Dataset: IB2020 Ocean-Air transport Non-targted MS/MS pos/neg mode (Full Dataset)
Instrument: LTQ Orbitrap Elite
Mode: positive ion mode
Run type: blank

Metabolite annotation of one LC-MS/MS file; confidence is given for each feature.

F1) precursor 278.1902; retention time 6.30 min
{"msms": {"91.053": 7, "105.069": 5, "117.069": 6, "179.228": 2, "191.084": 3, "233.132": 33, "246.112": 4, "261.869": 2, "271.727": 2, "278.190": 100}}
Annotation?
Composition C20H24N+; not identified further.
Assigned peaks: 278.190 C20H24N+ precursor; 233.132 C18H17+; 191.084 C15H11+; 117.069 C9H9+; 105.069 C8H9+; 91.053 C7H7+

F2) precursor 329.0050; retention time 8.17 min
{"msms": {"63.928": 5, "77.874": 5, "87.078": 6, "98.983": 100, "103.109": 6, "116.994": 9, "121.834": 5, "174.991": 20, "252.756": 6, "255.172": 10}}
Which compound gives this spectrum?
Ion C10H14KN2O4S2+, likely [M+K]+ of C10H14N2O4S2; structure open. Likely class: Benzene and substituted derivatives.
Assigned peaks: 174.991 C5H5NO4S+•; 116.994 C2H6KO3+; 98.983 C2H4KO2+

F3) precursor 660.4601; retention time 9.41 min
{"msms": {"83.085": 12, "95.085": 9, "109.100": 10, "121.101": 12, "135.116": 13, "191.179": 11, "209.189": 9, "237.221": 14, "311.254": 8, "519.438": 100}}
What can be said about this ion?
phosphatidylethanolamine; PE 30:2; C35H66NO8P; [M+H]+.
Assigned peaks: 519.438 C33H59O4+; 237.221 C16H29O+; 209.189 C14H25O+; 191.179 C14H23+; 135.116 C10H15+; 121.101 C9H13+; 109.100 C8H13+; 95.085 C7H11+; 83.085 C6H11+

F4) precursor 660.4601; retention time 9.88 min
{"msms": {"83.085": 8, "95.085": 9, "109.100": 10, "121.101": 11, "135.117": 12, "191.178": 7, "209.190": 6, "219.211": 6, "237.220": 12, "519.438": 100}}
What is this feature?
PE 30:2, C35H66NO8P, [M+H]+; phosphatidylethanolamine by its class-specific fragments.
Assigned peaks: 519.438 C33H59O4+; 237.220 C16H29O+; 219.211 C16H27+; 209.190 C14H25O+; 191.178 C14H23+; 135.117 C10H15+; 121.101 C9H13+; 109.100 C8H13+; 95.085 C7H11+; 83.085 C6H11+

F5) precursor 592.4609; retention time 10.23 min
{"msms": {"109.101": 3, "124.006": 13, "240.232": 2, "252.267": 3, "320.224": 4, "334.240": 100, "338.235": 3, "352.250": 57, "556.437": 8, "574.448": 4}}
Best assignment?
Ion C32H66NO6S+, likely [M+H]+ of C32H65NO6S; structure open. Likely class: Fatty Acyls.
Assigned peaks: 556.437 C32H62NO4S+; 352.250 C17H38NO4S+; 334.240 C17H36NO3S+; 124.006 C2H6NO3S+
Possible structures for C32H65NO6S [M+H]+ (probability): 0.23 CC(C)CCCCCCCCCCCC(O)C(CS(=O)(=O)O)NC(=O)C(O)CCCCCCCCCCC(C)C; 0.03 CCCCCCCCCCCCCCC(O)C(CS(=O)(=O)O)NC(=O)C(O)CCCCCCCCCCCCC; 0.74 something else

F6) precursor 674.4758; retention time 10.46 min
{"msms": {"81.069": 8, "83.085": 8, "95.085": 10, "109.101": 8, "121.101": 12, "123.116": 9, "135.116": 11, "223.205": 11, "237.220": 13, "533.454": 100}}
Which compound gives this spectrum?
PE 31:2, C36H68NO8P, [M+H]+; phosphatidylethanolamine by its class-specific fragments.
Assigned peaks: 533.454 C34H61O4+; 237.220 C16H29O+; 223.205 C15H27O+; 135.116 C10H15+; 123.116 C9H15+; 121.101 C9H13+; 109.101 C8H13+; 95.085 C7H11+; 83.085 C6H11+; 81.069 C6H9+

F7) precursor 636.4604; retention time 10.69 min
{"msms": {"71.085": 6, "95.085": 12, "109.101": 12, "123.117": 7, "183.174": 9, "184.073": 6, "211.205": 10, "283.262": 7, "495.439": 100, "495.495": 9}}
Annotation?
Composition C33H67NO8P+; not identified further. Likely class: Glycerophospholipids.
Assigned peaks: 495.439 C31H59O4+; 283.262 C18H35O2+; 211.205 C14H27O+; 184.073 C5H15NO4P+; 183.174 C12H23O+; 123.117 C9H15+; 109.101 C8H13+; 95.085 C7H11+; 71.085 C5H11+

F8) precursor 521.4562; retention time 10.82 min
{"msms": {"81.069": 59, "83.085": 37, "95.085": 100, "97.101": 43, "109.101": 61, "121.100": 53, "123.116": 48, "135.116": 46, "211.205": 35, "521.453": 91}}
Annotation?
Ion C33H61O4+, likely [M+H-H2O]+ of C33H62O5; structure open. Likely class: Glycerolipids.
Assigned peaks: 521.453 C33H61O4+ precursor; 211.205 C14H27O+; 135.116 C10H15+; 123.116 C9H15+; 121.100 C9H13+; 109.101 C8H13+; 97.101 C7H13+; 95.085 C7H11+; 83.085 C6H11+; 81.069 C6H9+

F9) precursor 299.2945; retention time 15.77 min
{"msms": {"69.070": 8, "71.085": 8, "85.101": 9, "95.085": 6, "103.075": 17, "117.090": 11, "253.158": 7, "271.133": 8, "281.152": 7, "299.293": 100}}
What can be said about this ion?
Composition C19H39O2+; not identified further.
Assigned peaks: 299.293 C19H39O2+ precursor; 117.090 C6H13O2+; 103.075 C5H11O2+; 95.085 C7H11+; 85.101 C6H13+; 71.085 C5H11+; 69.070 C5H9+
Possible structures for C19H38O2 [M+H]+ (probability): 0.46 Methyl stearate, CCCCCCCCCCCCCCCCCC(=O)OC; 0.54 something else
